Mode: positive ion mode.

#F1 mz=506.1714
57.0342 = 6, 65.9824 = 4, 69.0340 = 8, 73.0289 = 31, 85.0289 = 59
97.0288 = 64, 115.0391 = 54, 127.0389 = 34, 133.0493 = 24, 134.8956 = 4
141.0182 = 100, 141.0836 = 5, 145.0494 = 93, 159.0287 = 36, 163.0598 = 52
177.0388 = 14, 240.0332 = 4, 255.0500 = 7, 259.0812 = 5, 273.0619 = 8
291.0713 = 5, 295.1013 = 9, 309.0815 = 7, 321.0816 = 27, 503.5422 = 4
Likely formula C17H28O16 ([M+NH4]+, ion C17H32NO16+). Likely class: Organooxygen compounds. Eluted at 429 s.
Assigned peaks: m/z 57.0342 C3H5O+; m/z 69.0340 C4H5O+; m/z 73.0289 C3H5O2+; m/z 85.0289 C4H5O2+; m/z 97.0288 C5H5O2+; m/z 115.0391 C5H7O3+; m/z 127.0389 C6H7O3+; m/z 133.0493 C5H9O4+; m/z 141.0182 C6H5O4+; m/z 145.0494 C6H9O4+; m/z 159.0287 C6H7O5+; m/z 163.0598 C6H11O5+; m/z 177.0388 C6H9O6+; m/z 255.0500 C11H11O7+; m/z 259.0812 C11H15O7+; m/z 273.0619 C11H13O8+; m/z 295.1013 C11H19O9+; m/z 309.0815 C11H17O10+ (C6H15NO6 lost)

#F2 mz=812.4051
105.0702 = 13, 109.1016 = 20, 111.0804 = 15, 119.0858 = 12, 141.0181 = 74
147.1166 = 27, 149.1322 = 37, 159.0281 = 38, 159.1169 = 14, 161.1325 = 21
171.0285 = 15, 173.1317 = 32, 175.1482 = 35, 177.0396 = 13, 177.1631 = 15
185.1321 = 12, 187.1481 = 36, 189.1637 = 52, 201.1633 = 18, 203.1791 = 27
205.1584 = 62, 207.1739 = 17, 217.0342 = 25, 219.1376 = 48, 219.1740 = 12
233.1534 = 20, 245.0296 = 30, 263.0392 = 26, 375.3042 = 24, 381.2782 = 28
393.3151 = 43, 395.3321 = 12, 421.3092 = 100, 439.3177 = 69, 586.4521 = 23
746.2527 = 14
Likely formula C40H58O16 ([M+NH4]+, ion C40H62NO16+). Eluted at 413 s.
Assigned peaks: m/z 105.0702 C8H9+; m/z 109.1016 C8H13+; m/z 111.0804 C7H11O+; m/z 119.0858 C9H11+; m/z 141.0181 C6H5O4+; m/z 147.1166 C11H15+; m/z 149.1322 C11H17+; m/z 159.0281 C6H7O5+; m/z 159.1169 C12H15+; m/z 161.1325 C12H17+; m/z 171.0285 C7H7O5+; m/z 173.1317 C13H17+; m/z 175.1482 C13H19+; m/z 177.0396 C6H9O6+; m/z 177.1631 C13H21+; m/z 185.1321 C14H17+; m/z 187.1481 C14H19+; m/z 189.1637 C14H21+; m/z 201.1633 C15H21+; m/z 203.1791 C15H23+; m/z 205.1584 C14H21O+; m/z 207.1739 C14H23O+; m/z 217.0342 C8H9O7+; m/z 219.1376 C14H19O2+; m/z 219.1740 C15H23O+; m/z 233.1534 C15H21O2+; m/z 245.0296 C9H9O8+; m/z 263.0392 C9H11O9+; m/z 375.3042 C28H39+; m/z 381.2782 C26H37O2+; m/z 393.3151 C28H41O+; m/z 395.3321 C28H43O+; m/z 421.3092 C29H41O2+

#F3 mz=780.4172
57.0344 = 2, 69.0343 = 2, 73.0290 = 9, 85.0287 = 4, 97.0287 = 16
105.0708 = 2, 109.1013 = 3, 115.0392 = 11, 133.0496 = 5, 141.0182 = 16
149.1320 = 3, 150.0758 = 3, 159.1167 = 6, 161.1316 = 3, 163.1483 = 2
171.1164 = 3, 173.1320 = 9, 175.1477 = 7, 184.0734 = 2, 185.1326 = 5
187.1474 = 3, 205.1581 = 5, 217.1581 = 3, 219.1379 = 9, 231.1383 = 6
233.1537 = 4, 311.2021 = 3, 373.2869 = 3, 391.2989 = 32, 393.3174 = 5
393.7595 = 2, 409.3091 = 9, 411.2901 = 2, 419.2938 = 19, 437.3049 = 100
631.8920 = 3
Likely formula C40H58O14 ([M+NH4]+, ion C40H62NO14+). Eluted at 411 s.
Assigned peaks: m/z 73.0290 C3H5O2+; m/z 97.0287 C5H5O2+; m/z 115.0392 C5H7O3+; m/z 133.0496 C5H9O4+; m/z 141.0182 C6H5O4+; m/z 159.1167 C12H15+; m/z 173.1320 C13H17+; m/z 175.1477 C13H19+; m/z 185.1326 C14H17+; m/z 205.1581 C14H21O+; m/z 219.1379 C14H19O2+; m/z 231.1383 C15H19O2+; m/z 391.2989 C28H39O+; m/z 393.3174 C28H41O+; m/z 409.3091 C28H41O2+; m/z 419.2938 C29H39O2+; m/z 437.3049 C29H41O3+

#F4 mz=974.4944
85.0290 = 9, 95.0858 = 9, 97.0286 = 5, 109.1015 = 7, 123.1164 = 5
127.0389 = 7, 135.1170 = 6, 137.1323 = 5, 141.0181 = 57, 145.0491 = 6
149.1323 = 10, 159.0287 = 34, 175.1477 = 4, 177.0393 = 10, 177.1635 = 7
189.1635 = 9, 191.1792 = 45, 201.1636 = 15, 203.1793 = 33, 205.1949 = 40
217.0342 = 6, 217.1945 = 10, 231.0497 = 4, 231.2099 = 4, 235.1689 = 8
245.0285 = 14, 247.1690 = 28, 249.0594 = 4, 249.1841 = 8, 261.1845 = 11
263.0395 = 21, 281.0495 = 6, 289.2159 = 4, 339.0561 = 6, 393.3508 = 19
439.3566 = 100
Betavulgaroside III, CC1(C)CCC2(C(=O)OC3OC(CO)C(O)C(O)C3O)CCC3(C)C(=CCC4C5(C)CCC(OC6OC(C(=O)O)C(O)C(OC(OCC(=O)O)C(O)C(=O)O)C6O)C(C)(C)C5CCC43C)C2C1 or a close isomer (C47H72O20, [M+NH4]+). Likely class: Prenol lipids. Eluted at 438 s.
Assigned peaks: m/z 85.0290 C4H5O2+; m/z 95.0858 C7H11+; m/z 97.0286 C5H5O2+; m/z 109.1015 C8H13+; m/z 123.1164 C9H15+; m/z 127.0389 C6H7O3+; m/z 135.1170 C10H15+; m/z 137.1323 C10H17+; m/z 141.0181 C6H5O4+; m/z 145.0491 C6H9O4+; m/z 149.1323 C11H17+; m/z 159.0287 C6H7O5+; m/z 177.0393 C6H9O6+; m/z 177.1635 C13H21+; m/z 189.1635 C14H21+; m/z 191.1792 C14H23+; m/z 201.1636 C15H21+; m/z 203.1793 C15H23+; m/z 205.1949 C15H25+; m/z 217.0342 C8H9O7+; m/z 217.1945 C16H25+; m/z 231.0497 C9H11O7+; m/z 231.2099 C17H27+; m/z 235.1689 C15H23O2+; m/z 245.0285 C9H9O8+; m/z 247.1690 C16H23O2+; m/z 249.1841 C16H25O2+; m/z 261.1845 C17H25O2+; m/z 263.0395 C9H11O9+; m/z 281.0495 C9H13O10+; m/z 339.0561 C11H15O12+; m/z 393.3508 C29H45+; m/z 439.3566 C30H47O2+
Ranked candidates for C47H72O20 [M+NH4]+: Betavulgaroside III, CC1(C)CCC2(C(=O)OC3OC(CO)C(O)C(O)C3O)CCC3(C)C(=CCC4C5(C)CCC(OC6OC(C(=O)O)C(O)C(OC(OCC(=O)O)C(O)C(=O)O)C6O)C(C)(C)C5CCC43C)C2C1 (0.10); not listed (0.90)

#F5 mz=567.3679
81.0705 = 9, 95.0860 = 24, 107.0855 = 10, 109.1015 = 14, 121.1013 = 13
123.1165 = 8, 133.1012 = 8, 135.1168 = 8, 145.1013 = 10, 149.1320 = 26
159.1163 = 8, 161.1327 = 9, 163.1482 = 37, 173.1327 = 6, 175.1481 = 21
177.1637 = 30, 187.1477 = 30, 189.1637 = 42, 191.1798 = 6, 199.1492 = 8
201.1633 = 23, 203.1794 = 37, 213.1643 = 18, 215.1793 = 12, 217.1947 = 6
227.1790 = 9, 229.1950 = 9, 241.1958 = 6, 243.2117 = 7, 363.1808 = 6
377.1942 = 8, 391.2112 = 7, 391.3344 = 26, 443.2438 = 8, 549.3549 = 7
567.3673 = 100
Ion formula C35H51O6+; adduct and structure open. Eluted at 423 s.
Assigned peaks: m/z 81.0705 C6H9+; m/z 95.0860 C7H11+; m/z 107.0855 C8H11+; m/z 109.1015 C8H13+; m/z 121.1013 C9H13+; m/z 123.1165 C9H15+; m/z 133.1012 C10H13+; m/z 135.1168 C10H15+; m/z 145.1013 C11H13+; m/z 149.1320 C11H17+; m/z 159.1163 C12H15+; m/z 161.1327 C12H17+; m/z 163.1482 C12H19+; m/z 173.1327 C13H17+; m/z 175.1481 C13H19+; m/z 177.1637 C13H21+; m/z 187.1477 C14H19+; m/z 189.1637 C14H21+; m/z 191.1798 C14H23+; m/z 199.1492 C15H19+; m/z 201.1633 C15H21+; m/z 203.1794 C15H23+; m/z 213.1643 C16H21+; m/z 215.1793 C16H23+; m/z 217.1947 C16H25+; m/z 227.1790 C17H23+; m/z 229.1950 C17H25+; m/z 241.1958 C18H25+; m/z 243.2117 C18H27+; m/z 363.1808 C20H27O6+; m/z 377.1942 C21H29O6+ (C14H22 lost); m/z 391.2112 C22H31O6+ (C13H20 lost); m/z 391.3344 C29H43+ (C6H8O6 lost); m/z 443.2438 C26H35O6+ (C9H16 lost); m/z 567.3673 precursor

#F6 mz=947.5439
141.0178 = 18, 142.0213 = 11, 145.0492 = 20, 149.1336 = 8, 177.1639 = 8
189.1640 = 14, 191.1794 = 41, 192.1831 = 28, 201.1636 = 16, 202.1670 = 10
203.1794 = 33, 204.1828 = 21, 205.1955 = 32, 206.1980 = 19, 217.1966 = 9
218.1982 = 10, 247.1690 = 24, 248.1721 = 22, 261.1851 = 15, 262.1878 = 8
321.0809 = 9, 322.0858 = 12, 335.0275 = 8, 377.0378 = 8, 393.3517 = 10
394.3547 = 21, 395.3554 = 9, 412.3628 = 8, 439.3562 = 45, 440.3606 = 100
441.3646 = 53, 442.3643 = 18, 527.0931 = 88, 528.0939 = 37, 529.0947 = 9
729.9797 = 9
Unassigned. Eluted at 430 s.

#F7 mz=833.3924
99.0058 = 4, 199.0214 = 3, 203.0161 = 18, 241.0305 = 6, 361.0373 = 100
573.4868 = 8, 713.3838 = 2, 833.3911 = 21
Likely formula C41H62O16 ([M+Na]+, ion C41H62NaO16+). Likely class: Prenol lipids. Eluted at 438 s.
Assigned peaks: m/z 99.0058 C2H4NaO3+; m/z 203.0161 C5H8NaO7+; m/z 361.0373 C11H14NaO12+; m/z 833.3911 precursor
Ranked candidates for C41H62O16 [M+Na]+: Betavulgaroside VII, CC1(C)CCC2(C(=O)O)CCC3(C)C(=CCC4C5(C)CCC(OC6OC(C(=O)O)C(O)C(OC(OCC(=O)O)C(O)C(=O)O)C6O)C(C)(CO)C5CCC43C)C2C1 (0.45); not listed (0.55)

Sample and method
Sample origin: Beta vulgaris
Acquired on: Orbitrap Fusion
Setting: botanical garden, adult live plants
Material: leaf
Study: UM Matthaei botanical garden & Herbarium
